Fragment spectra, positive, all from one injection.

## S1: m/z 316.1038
    148.040 999 "C8H6NO2+ loss of C5H12O6"
    166.051 962 "C8H8NO3+ loss of C5H10O5"
    190.051 812 "C10H8NO3+ loss of C3H10O5"
    160.040 662 "C9H6NO2+ loss of C4H12O6"
    298.093 610 "C13H16NO7+ loss of H2O"
    280.082 571 "C13H14NO6+ loss of 2 H2O"
    262.072 380 "C13H12NO5+ loss of 3 H2O"
    208.061 355 "C10H10NO4+ loss of C3H8O4"
    162.055 332 "C9H8NO2+ loss of C4H10O6"
    188.035 305 "C10H6NO3+ loss of C3H12O5"
    178.051 256 "C9H8NO3+ loss of C4H10O5"
    146.024 234
    164.035 211 "C8H6NO3+ loss of C5H12O5"
    146.061 186 "C9H8NO+ loss of C4H10O7"
Assignment: Likely formula C13H17NO8 ([M+H]+, ion C13H18NO8+). Elutes at 0.3 min.
Possible structures for C13H17NO8 [M+H]+ (probability): O=C(O)c1cccc(O)c1NCC(=O)C(O)C(O)C(O)CO (in silico), p=0.11; O=C(O)c1cccc(O)c1NCC1(O)OC(CO)C(O)C1O (in silico), p=0.04; something else, p=0.85

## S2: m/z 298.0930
    190.050 999 "C10H8NO3+ loss of C3H8O4"
    148.040 847 "C8H6NO2+ loss of C5H10O5"
    160.040 841 "C9H6NO2+ loss of C4H10O5"
    162.057 423
    280.082 410 "C13H14NO6+ loss of H2O"
    262.072 397 "C13H12NO5+ loss of 2 H2O"
    166.050 352 "C8H8NO3+ loss of C5H8O4"
    208.061 340 "C10H10NO4+ loss of C3H6O3"
    146.061 338 "C9H8NO+ loss of C4H8O6"
    188.035 332 "C10H6NO3+ loss of C3H10O4"
    164.035 274 "C8H6NO3+ loss of C5H10O4"
    146.024 267
    178.051 245 "C9H8NO3+ loss of C4H8O4"
    298.094 235 "C13H16NO7+ (precursor)"
Assignment: Ion formula C13H16NO7+; adduct and structure open. Elutes at 0.4 min.

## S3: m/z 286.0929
    190.051 999 "C10H8NO3+ loss of C2H8O4"
    160.041 535 "C9H6NO2+ loss of C3H10O5"
    208.061 373 "C10H10NO4+ loss of C2H6O3"
    162.055 301 "C9H8NO2+ loss of C3H8O5"
    178.051 286 "C9H8NO3+ loss of C3H8O4"
    250.070 241
    232.061 221 "C12H10NO4+ loss of 3 H2O"
    148.038 221
    136.040 198 "C7H6NO2+ loss of C5H10O5"
    188.036 180 "C10H6NO3+ loss of C2H10O4"
    146.062 180 "C9H8NO+ loss of C3H8O6"
    166.050 178 "C8H8NO3+ loss of C4H8O4"
    268.082 177 "C12H14NO6+ loss of H2O"
    153.044 172
Assignment: Likely formula C12H15NO7 ([M+H]+, ion C12H16NO7+). Elutes at 0.4 min.
Possible structures for C12H15NO7 [M+H]+ (probability): O=C(O)c1cccc(O)c1NCC(=O)C(O)C(O)CO (in silico), p=0.13; O=C(O)c1cccc(O)c1NCC1(O)OCC(O)C1O (in silico), p=0.03; something else, p=0.84

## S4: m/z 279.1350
    136.076 999 "C8H10NO+ loss of C6H9NO3"
    119.050 205 "C8H7O+ loss of C6H12N2O3"
    137.080 177
    91.056 161 "C7H7+ loss of C7H12N2O4"
    116.070 130
    92.058 43
Assignment: [M+H]+ of C14H18N2O4: tyrosyl-proline, NC(Cc1ccc(O)cc1)C(=O)N1CCCC1C(=O)O, or an isomer much like it. Elutes at 0.6 min.
Possible structures for C14H18N2O4 [M+H]+ (probability): tyrosyl-proline, NC(Cc1ccc(O)cc1)C(=O)N1CCCC1C(=O)O, p=0.95; something else, p=0.05

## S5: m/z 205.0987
    146.060 999 "C9H8NO+ loss of C2H5NO"
    118.066 990 "C8H8N+ (*c1c[nH]c2ccccc12)"
    143.074 721
    144.082 574 "C10H10N+ loss of CH3NO2"
    132.083 358
    115.055 302 "C9H7+ loss of C2H6N2O2"
    142.065 256 "C10H8N+ loss of CH5NO2"
    130.067 231 "C9H8N+ indolylmethyl (quinolinium)"
    188.073 225 "C11H10NO2+ loss of NH3"
    170.059 200
    159.093 196 "C10H11N2+ tryptophan immonium"
    117.063 180
    91.055 132 "C7H7+ loss of C4H6N2O2"
    147.059 80
Assignment: Neutral formula C11H12N2O2 ([M+H]+); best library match Tryptophan, SMILES NC(Cc1c[nH]c2ccccc12)C(=O)O. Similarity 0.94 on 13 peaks. Elutes at 0.9 min.

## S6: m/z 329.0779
    293.056 999 "C16H9N2O4+ loss of 2 H2O"
    311.067 427 "C16H11N2O5+ loss of H2O"
    265.062 182 "C15H9N2O3+ loss of CH2O2 + H2O"
    294.060 148
    249.066 145 "C15H9N2O2+ loss of CH4O4"
    312.070 72
    266.062 29
    250.069 26
    329.077 25 "C16H13N2O6+ (precursor)"
    209.072 21
Assignment: Likely formula C16H12N2O6 ([M+H]+, ion C16H13N2O6+). Elutes at 1.0 min.
Possible structures for C16H12N2O6 [M+H]+ (probability): Actinocin, Cc1c2oc3c(C)ccc(C(=O)O)c3nc-2c(C(=O)O)c(N)c1=O, p=0.11; something else, p=0.89

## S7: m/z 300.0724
    148.040 999 "C8H6NO2+ loss of C4H8O6"
    166.051 545 "C8H8NO3+ loss of C4H6O5"
    120.044 177 "C7H6NO+ loss of C5H8O7"
    153.042 70
    167.055 55
    149.042 49
    135.031 36
    283.072 32
    236.055 29
Assignment: Likely formula C12H13NO8 ([M+H]+, ion C12H14NO8+). Elutes at 1.0 min.

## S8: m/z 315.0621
    279.041 999
    297.052 624 "C15H9N2O5+ loss of H2O"
    235.049 287
    251.046 192
    280.045 171
    223.050 60 "C13H7N2O2+ loss of C2H4O4"
    298.057 48
    236.055 44
    195.057 39
    269.059 39
    253.059 38
    252.051 38
    281.048 33
    315.062 31 "C15H11N2O6+ (precursor)"
Assignment: Likely formula C15H10N2O6 ([M+H]+, ion C15H11N2O6+). Elutes at 1.4 min.

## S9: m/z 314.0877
    148.039 999 "C8H6NO2+ loss of C5H10O6"
    166.051 469 "C8H8NO3+ loss of C5H8O5"
    120.046 210 "C7H6NO+ loss of C6H10O7"
    149.042 95
    167.052 42
    135.033 30
    296.104 29
    121.046 28
    314.092 27
    236.057 23
    296.077 23
Assignment: Likely formula C13H15NO8 ([M+H]+, ion C13H16NO8+). Elutes at 2.7 min.

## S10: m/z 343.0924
    307.071 999 "C17H11N2O4+ loss of 2 H2O"
    325.082 622 "C17H13N2O5+ loss of H2O"
    148.040 405 "C8H6NO2+ loss of C9H9NO4"
    308.075 288
    172.038 198
    166.052 192
    146.058 106
    86.096 86
    326.082 74
    120.046 55 "C7H6NO+"
    343.091 48 "C17H15N2O6+ (precursor)"
    223.088 44 "C14H11N2O+ loss of C3H4O5"
Assignment: Likely formula C17H14N2O6 ([M+H]+, ion C17H15N2O6+). Elutes at 3.3 min.

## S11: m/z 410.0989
    374.077 999 "C20H12N3O5+ loss of 2 H2O"
    392.088 775 "C20H14N3O6+ loss of H2O"
    375.078 205
    393.091 142
    410.101 132 "C20H16N3O7+ (precursor)"
    320.065 125
    346.082 104 "C19H12N3O4+ loss of CH2O2 + H2O"
    318.086 81
    329.056 80
    178.049 72 "C9H8NO3+"
    330.086 67
    338.077 62 "C17H12N3O5+ loss of C3H4O2"
    321.069 40
    357.051 39
Assignment: Likely formula C20H15N3O7 ([M+H]+, ion C20H16N3O7+). Elutes at 3.4 min.

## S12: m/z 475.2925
    229.156 999 "C11H21N2O3+"
    120.081 485 "C8H10N+"
    219.146 184 "C8H19N4O3+"
    230.160 159
    307.133 97 "C15H19N2O5+ loss of C10H20N2"
    247.139 83 "C9H19N4O4+"
    70.067 82 "C4H8N+"
    220.155 72 "C10H22NO4+"
    180.103 61 "C10H14NO2+"
    84.083 57
    231.164 50
Assignment: Likely formula C25H38N4O5 ([M+H]+, ion C25H39N4O5+). Elutes at 3.7 min.
Possible structures for C25H38N4O5 [M+H]+ (probability): CCC(C)C(NC(=O)C1CCCN1C(=O)C(Cc1ccccc1)NC(=O)C(N)C(C)C)C(=O)O (in silico), p=0.12; CC(C)CC(NC(=O)C1CCCN1C(=O)C(Cc1ccccc1)NC(=O)C(N)C(C)C)C(=O)O (in silico), p=0.05; something else, p=0.83

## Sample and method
Organism: Homo sapiens
Acquired on: impact
This injection: clinical group: Crohn's disease; treatment: surgery (ileocolonic resection or colectomy); material: feces
Dataset: SEED Grants - IBD Fecal
MassIVE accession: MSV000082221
